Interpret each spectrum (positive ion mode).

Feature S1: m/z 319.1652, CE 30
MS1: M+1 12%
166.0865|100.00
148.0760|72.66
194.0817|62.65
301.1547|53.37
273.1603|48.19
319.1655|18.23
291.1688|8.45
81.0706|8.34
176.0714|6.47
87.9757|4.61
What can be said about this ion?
Ion C17H23N2O4+, likely [M+H]+ of C17H22N2O4; structure open. RT = 692 s.
Annotated peaks: 319.1655 precursor; 301.1547 C17H21N2O3+ loss of H2O; 273.1603 C16H21N2O2+ loss of CH2O2; 194.0817 C10H12NO3+; 176.0714 C10H10NO2+; 166.0865 C9H12NO2+; 148.0760 C9H10NO+; 81.0706 C6H9+

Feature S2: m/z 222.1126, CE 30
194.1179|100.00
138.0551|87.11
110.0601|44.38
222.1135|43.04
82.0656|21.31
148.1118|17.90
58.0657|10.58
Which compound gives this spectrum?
Ion C12H16NO3+, likely [M+H]+ of C12H15NO3; structure open. RT = 693 s.
Annotated peaks: 222.1135 precursor; 194.1179 C11H16NO2+ loss of CO; 148.1118 C10H14N+ loss of C2H2O3; 138.0551 C7H8NO2+ loss of C5H8O; 110.0601 C6H8NO+; 82.0656 C5H8N+; 58.0657 C3H8N+
Candidates for C12H15NO3 [M+H]+, with the chance of each: CCC(C)C1C(=O)OCc2ccc(C=O)n21, p=42%; Cc1ccc(C=O)n1C1C(=O)OC(C)C1C (in silico), p=3%; something else, p=55%

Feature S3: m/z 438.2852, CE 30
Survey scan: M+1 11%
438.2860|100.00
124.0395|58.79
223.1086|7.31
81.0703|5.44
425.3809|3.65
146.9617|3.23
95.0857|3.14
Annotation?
The ion is C24H40NO6+. This ion alone may not settle the call. RT = 694 s.
Annotated peaks: 438.2860 precursor; 124.0395 C6H6NO2+; 95.0857 C7H11+; 81.0703 C6H9+

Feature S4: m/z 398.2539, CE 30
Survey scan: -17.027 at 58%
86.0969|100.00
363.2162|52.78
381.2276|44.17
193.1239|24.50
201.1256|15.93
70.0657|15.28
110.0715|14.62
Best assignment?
Tentative composition C21H36NO6+. RT = 694 s.
Annotated peaks: 381.2276 C21H33O6+ loss of NH3; 363.2162 C21H31O5+ loss of H2O + NH3

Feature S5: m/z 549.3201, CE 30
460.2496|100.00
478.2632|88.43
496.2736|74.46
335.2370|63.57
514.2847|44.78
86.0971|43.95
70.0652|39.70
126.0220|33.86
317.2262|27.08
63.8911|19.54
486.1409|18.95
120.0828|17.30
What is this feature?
Ion C26H49N2O8S+, likely [M+NH4]+ of C26H45NO8S; structure open. Class: Steroids and steroid derivatives. RT = 695 s.
Annotated peaks: 514.2847 C26H44NO7S+ loss of H2O + NH3; 496.2736 C26H42NO6S+ loss of 2 H2O + NH3; 478.2632 C26H40NO5S+ loss of H9NO3; 460.2496 C23H40O7S+•; 317.2262 C16H33N2O2S+; 126.0220 C2H8NO3S+; 86.0971 C5H12N+; 70.0652 C4H8N+
Candidates for C26H45NO8S [M+NH4]+, with the chance of each: CC(CCC(=O)NCCS(=O)(=O)O)C1CCC2(O)C3C(O)CC4CC(O)CC(O)C4(C)C3CCC12C, p=9%; CC(CCC(=O)NCCS(=O)(=O)O)C1CCC2C3C(O)CC4C(O)C(O)CCC4(C)C3CC(O)C12C, p=5%; CC(CCC(=O)NCCS(=O)(=O)O)C1CCC2C3C(O)C(O)C4CC(O)C(O)CC4(C)C3CCC12C (in silico), p=4%; something else, p=82%

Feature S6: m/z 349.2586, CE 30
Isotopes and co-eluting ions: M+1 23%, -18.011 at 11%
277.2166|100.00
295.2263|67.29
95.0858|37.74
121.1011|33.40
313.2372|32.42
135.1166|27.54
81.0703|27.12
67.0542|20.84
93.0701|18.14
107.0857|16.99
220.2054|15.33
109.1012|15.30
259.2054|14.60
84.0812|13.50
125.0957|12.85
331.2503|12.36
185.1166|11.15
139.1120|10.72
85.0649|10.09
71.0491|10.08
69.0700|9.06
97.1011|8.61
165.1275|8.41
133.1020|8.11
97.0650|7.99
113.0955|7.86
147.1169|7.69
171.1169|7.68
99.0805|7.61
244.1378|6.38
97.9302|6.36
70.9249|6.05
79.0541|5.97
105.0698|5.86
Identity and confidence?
Formula only (level 4): ion C18H37O6+; adduct uncertain. RT = 697 s.
Annotated peaks: 313.2372 C18H33O4+ loss of 2 H2O; 295.2263 C18H31O3+ loss of 3 H2O; 277.2166 C18H29O2+ loss of H8O4; 259.2054 C18H27O+ loss of H10O5; 185.1166 C10H17O3+; 171.1169 C13H15+; 165.1275 C11H17O+; 147.1169 C11H15+; 139.1120 C9H15O+; 135.1166 C10H15+; 133.1020 C10H13+; 125.0957 C8H13O+; 121.1011 C9H13+; 113.0955 C7H13O+; 109.1012 C8H13+; 107.0857 C8H11+; 105.0698 C8H9+; 99.0805 C6H11O+; 97.1011 C7H13+; 97.0650 C6H9O+; 95.0858 C7H11+; 93.0701 C7H9+; 85.0649 C5H9O+; 81.0703 C6H9+; 79.0541 C6H7+; 71.0491 C4H7O+; 69.0700 C5H9+; 67.0542 C5H7+

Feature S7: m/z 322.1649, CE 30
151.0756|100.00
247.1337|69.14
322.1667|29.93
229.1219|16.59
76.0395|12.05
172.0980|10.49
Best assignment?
Ion C17H24NO5+, likely [M+H]+ of C17H23NO5; structure open. Class: Carboxylic acids and derivatives. RT = 699 s.
Annotated peaks: 322.1667 precursor; 247.1337 C15H19O3+ loss of C2H5NO2; 229.1219 C15H17O2+ loss of C2H7NO3; 172.0980 C8H14NO3+; 151.0756 C9H11O2+; 76.0395 C2H6NO2+
Candidates for C17H23NO5 [M+H]+, with the chance of each: Cc1c(O)cc2c(c1C)OC(C)(CCC(=O)NCC(=O)O)CC2 (in silico), p=22%; something else, p=78%

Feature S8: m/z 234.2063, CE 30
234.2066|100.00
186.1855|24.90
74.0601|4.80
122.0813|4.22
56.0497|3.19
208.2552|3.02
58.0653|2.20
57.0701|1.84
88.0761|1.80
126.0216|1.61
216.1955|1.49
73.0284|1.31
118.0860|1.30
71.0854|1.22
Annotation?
The ion is C12H28NO3+. Class: Organonitrogen compounds. RT = 700 s.
Annotated peaks: 234.2066 precursor; 216.1955 C12H26NO2+ loss of H2O; 186.1855 C11H24NO+ loss of CH4O2; 122.0813 C4H12NO3+; 118.0860 C5H12NO2+; 88.0761 C4H10NO+; 74.0601 C3H8NO+; 73.0284 C3H5O2+; 71.0854 C5H11+; 58.0653 C3H8N+; 57.0701 C4H9+; 56.0497 C3H6N+

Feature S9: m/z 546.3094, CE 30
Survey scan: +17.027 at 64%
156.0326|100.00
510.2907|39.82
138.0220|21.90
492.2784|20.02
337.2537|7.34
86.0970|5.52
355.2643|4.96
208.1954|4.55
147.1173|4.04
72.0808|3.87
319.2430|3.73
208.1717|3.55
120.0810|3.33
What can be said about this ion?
Ion C27H48NO8S+, likely [M+H]+ of C27H47NO8S; structure open. Class: Steroids and steroid derivatives. RT = 700 s.
Annotated peaks: 492.2784 C27H42NO5S+ loss of 3 H2O; 355.2643 C24H35O2+; 337.2537 C24H33O+; 156.0326 C3H10NO4S+; 147.1173 C11H15+; 138.0220 C3H8NO3S+; 86.0970 C5H12N+
Candidates for C27H47NO8S [M+H]+, with the chance of each: CC(CCC(=O)NC(CO)CS(=O)(=O)O)C1CCC2C3C(O)C(O)C4CC(O)CCC4(C)C3CCC12C (in silico), p=19%; CC(CCC(=O)NC(CO)CS(=O)(=O)O)C1CCC2C3C(O)CC4CC(O)CCC4(C)C3CC(O)C12C, p=7%; something else, p=74%

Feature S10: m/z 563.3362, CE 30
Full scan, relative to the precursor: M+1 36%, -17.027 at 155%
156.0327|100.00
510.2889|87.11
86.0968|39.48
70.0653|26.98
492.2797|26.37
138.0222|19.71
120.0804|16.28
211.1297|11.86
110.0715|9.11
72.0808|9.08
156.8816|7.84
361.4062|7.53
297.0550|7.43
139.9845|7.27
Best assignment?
The ion is C27H51N2O8S+. This ion alone may not settle the call. RT = 700 s.
Annotated peaks: 510.2889 C27H44NO6S+ loss of 2 H2O + NH3; 492.2797 C27H42NO5S+ loss of H9NO3; 211.1297 C7H19N2O5+; 156.0327 C3H10NO4S+; 138.0222 C3H8NO3S+; 120.0804 C8H10N+; 86.0968 C5H12N+; 72.0808 C4H10N+; 70.0653 C4H8N+

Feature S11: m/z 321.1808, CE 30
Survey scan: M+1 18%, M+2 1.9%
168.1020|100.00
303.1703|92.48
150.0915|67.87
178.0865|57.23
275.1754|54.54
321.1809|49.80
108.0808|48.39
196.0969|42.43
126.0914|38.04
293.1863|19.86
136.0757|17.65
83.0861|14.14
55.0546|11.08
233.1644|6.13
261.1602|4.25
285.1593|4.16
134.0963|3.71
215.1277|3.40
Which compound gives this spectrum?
The ion is C17H25N2O4+. RT = 703 s.
Annotated peaks: 321.1809 precursor; 303.1703 C17H23N2O3+ loss of H2O; 293.1863 C16H25N2O3+ loss of CO; 285.1593 C17H21N2O2+ loss of 2 H2O; 275.1754 C16H23N2O2+ loss of CH2O2; 261.1602 C15H21N2O2+ loss of C2H4O2; 233.1644 C14H21N2O+ loss of C3H4O3; 196.0969 C10H14NO3+; 178.0865 C10H12NO2+; 168.1020 C9H14NO2+; 150.0915 C9H12NO+; 136.0757 C8H10NO+; 126.0914 C7H12NO+; 108.0808 C7H10N+; 83.0861 C6H11+; 55.0546 C4H7+

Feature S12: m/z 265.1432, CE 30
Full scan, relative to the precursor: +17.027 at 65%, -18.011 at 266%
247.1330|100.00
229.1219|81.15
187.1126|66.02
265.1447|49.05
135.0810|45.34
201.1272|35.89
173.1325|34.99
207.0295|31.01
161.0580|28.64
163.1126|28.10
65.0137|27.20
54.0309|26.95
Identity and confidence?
Ion C15H21O4+, likely [M+H]+ of C15H20O4; structure open. Class: Prenol lipids. RT = 704 s.
Annotated peaks: 265.1447 precursor; 247.1330 C15H19O3+ loss of H2O; 229.1219 C15H17O2+ loss of 2 H2O; 201.1272 C14H17O+ loss of CH2O2 + H2O; 187.1126 C13H15O+ loss of C2H6O3; 173.1325 C13H17+ loss of C2H4O4; 163.1126 C11H15O+; 135.0810 C9H11O+

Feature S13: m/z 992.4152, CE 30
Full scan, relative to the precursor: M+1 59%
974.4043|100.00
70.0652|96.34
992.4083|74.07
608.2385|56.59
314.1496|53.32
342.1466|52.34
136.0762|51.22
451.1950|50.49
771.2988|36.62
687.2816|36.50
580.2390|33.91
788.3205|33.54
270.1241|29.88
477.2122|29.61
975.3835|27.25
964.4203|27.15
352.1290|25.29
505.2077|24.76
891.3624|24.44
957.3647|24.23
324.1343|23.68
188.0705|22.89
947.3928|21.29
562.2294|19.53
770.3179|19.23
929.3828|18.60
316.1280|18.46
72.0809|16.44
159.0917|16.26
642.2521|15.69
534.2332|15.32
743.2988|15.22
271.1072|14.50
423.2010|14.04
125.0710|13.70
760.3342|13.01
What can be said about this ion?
Formula C50H57N9O13, ion [M+H]+. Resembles Legumenin (CC(C)C1NC(=O)C2NC(=O)C(Cc3ccc(O)cc3)NC(=O)C3CCCN3C(=O)C3CC(Oc4ccc(cc4)CC(NC1=O)C(=O)NC(C(C)O)C(=O)NC(C(=O)O)Cc1cn2c2ccccc12)C(=O)N3) but not peak for peak; possibly an isomer. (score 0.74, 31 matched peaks). RT = 705 s.
Annotated peaks: 992.4083 precursor; 974.4043 C50H56N9O12+ loss of H2O; 964.4203 C49H58N9O12+ loss of CO; 947.3928 C49H55N8O12+ loss of CH3NO; 929.3828 C49H53N8O11+ loss of CH5NO2; 771.2988 C39H43N6O11+; 642.2521 C29H36N7O10+; 451.1950 C19H27N6O7+; 352.1290 C19H18N3O4+; 342.1466 C19H16N7+; 316.1280 C14H16N6O3+•; 314.1496 C17H20N3O3+; 270.1241 C15H16N3O2+; 188.0705 C11H10NO2+; 159.0917 C10H11N2+; 136.0762 C8H10NO+; 70.0652 C4H8N+

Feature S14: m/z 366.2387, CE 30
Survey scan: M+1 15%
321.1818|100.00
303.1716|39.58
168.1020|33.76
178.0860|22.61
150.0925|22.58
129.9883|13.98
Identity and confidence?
Tentative composition C19H32N3O4+. This ion alone may not settle the call. RT = 705 s.
Annotated peaks: 321.1818 C17H25N2O4+ loss of C2H7N; 303.1716 C17H23N2O3+ loss of C2H9NO; 178.0860 C10H12NO2+; 168.1020 C9H14NO2+; 150.0925 C9H12NO+

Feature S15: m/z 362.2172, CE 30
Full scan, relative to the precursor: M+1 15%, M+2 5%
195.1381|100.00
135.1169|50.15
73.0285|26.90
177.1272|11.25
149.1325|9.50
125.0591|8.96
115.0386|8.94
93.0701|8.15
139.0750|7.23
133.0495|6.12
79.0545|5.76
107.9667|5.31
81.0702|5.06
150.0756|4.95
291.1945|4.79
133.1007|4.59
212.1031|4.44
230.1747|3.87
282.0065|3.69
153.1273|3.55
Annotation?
Ion C17H32NO7+, likely [M+NH4]+ of C17H28O7; structure open. RT = 710 s.
Annotated peaks: 195.1381 C12H19O2+; 177.1272 C12H17O+; 150.0756 C5H12NO4+; 149.1325 C11H17+; 139.0750 C8H11O2+; 135.1169 C10H15+; 133.1007 C10H13+; 133.0495 C5H9O4+; 125.0591 C7H9O2+; 115.0386 C5H7O3+; 93.0701 C7H9+; 81.0702 C6H9+; 79.0545 C6H7+; 73.0285 C3H5O2+
Candidates for C17H28O7 [M+NH4]+, with the chance of each: CCC=CCC1C(CC(=O)O)CCC1OC1OCC(O)C(O)C1O (in silico), p=12%; something else, p=88%

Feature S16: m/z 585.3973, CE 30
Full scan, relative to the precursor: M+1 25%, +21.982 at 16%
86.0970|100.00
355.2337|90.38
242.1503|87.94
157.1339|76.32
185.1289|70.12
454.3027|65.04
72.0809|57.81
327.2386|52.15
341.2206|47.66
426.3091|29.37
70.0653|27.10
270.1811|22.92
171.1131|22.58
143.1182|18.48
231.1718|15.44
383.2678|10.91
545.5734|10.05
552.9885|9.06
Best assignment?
Ion C28H53N6O7+, likely [M+H]+ of C28H52N6O7; structure open. Class: Carboxylic acids and derivatives. RT = 710 s.
Annotated peaks: 454.3027 C22H40N5O5+; 383.2678 C21H37NO5+•; 355.2337 C17H31N4O4+; 341.2206 C18H31NO5+•; 327.2386 C16H31N4O3+; 270.1811 C13H24N3O3+; 242.1503 C11H20N3O3+; 185.1289 C9H17N2O2+; 171.1131 C8H15N2O2+; 157.1339 C8H17N2O+; 143.1182 C7H15N2O+; 86.0970 C5H12N+; 72.0809 C4H10N+; 70.0653 C4H8N+

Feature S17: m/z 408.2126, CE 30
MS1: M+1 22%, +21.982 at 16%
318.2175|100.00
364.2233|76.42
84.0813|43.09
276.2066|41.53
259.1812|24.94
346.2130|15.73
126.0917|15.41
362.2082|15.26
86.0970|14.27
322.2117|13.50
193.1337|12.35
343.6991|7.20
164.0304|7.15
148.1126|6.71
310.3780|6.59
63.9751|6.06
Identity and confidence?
Ion C20H30N3O6+, likely [M+H]+ of C20H29N3O6; structure open. RT = 710 s.
Annotated peaks: 364.2233 C19H30N3O4+ loss of CO2; 362.2082 C19H28N3O4+ loss of CH2O2; 346.2130 C19H28N3O3+ loss of CH2O3; 318.2175 C18H28N3O2+ loss of C2H2O4; 276.2066 C16H26N3O+; 259.1812 C16H23N2O+; 193.1337 C11H17N2O+; 164.0304 C3H6N3O5+; 148.1126 C10H14N+; 126.0917 C7H12NO+; 86.0970 C5H12N+; 84.0813 C5H10N+

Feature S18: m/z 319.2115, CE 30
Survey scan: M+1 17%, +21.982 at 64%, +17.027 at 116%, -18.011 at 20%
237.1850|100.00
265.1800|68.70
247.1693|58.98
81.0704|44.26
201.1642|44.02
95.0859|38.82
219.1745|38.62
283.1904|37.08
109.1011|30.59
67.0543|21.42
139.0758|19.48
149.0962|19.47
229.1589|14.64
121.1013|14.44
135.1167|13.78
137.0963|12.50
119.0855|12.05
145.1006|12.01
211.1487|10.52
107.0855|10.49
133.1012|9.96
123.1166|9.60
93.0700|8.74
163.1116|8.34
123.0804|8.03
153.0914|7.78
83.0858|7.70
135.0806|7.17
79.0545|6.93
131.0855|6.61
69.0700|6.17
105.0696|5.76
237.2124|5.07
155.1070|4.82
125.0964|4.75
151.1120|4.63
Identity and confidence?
Ion C16H31O6+, likely [M+H]+ of C16H30O6; structure open. Class: Fatty Acyls. RT = 713 s.
Annotated peaks: 283.1904 C16H27O4+ loss of 2 H2O; 265.1800 C16H25O3+ loss of 3 H2O; 247.1693 C16H23O2+ loss of H8O4; 237.1850 C15H25O2+ loss of CH6O4; 229.1589 C16H21O+ loss of H10O5; 219.1745 C15H23O+; 201.1642 C15H21+; 163.1116 C11H15O+; 155.1070 C9H15O2+; 153.0914 C9H13O2+; 151.1120 C10H15O+; 149.0962 C10H13O+; 145.1006 C11H13+; 139.0758 C8H11O2+; 137.0963 C9H13O+; 135.1167 C10H15+; 135.0806 C9H11O+; 133.1012 C10H13+; 131.0855 C10H11+; 125.0964 C8H13O+; 123.1166 C9H15+; 123.0804 C8H11O+; 121.1013 C9H13+; 119.0855 C9H11+; 109.1011 C8H13+; 107.0855 C8H11+; 105.0696 C8H9+; 95.0859 C7H11+; 93.0700 C7H9+; 83.0858 C6H11+; 81.0704 C6H9+; 79.0545 C6H7+; 69.0700 C5H9+; 67.0543 C5H7+
Candidates for C16H30O6 [M+H]+, with the chance of each: 7,8-dihydroxyhexadecanedioic acid, O=C(O)CCCCCCCC(O)C(O)CCCCCC(=O)O, p=23%; something else, p=77%

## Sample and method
MS platform: Thermo Q Exactive Orbitrap
Preparation in this study: Intestinal contents lysed in acetonitrile/methanol/ammonium bicarbonate, proteins precipitated with methanol, dried and reconstituted; RPLC positive mode on Hypersil Gold C18, Q Exactive HF Orbitrap, 30 min gradient.
This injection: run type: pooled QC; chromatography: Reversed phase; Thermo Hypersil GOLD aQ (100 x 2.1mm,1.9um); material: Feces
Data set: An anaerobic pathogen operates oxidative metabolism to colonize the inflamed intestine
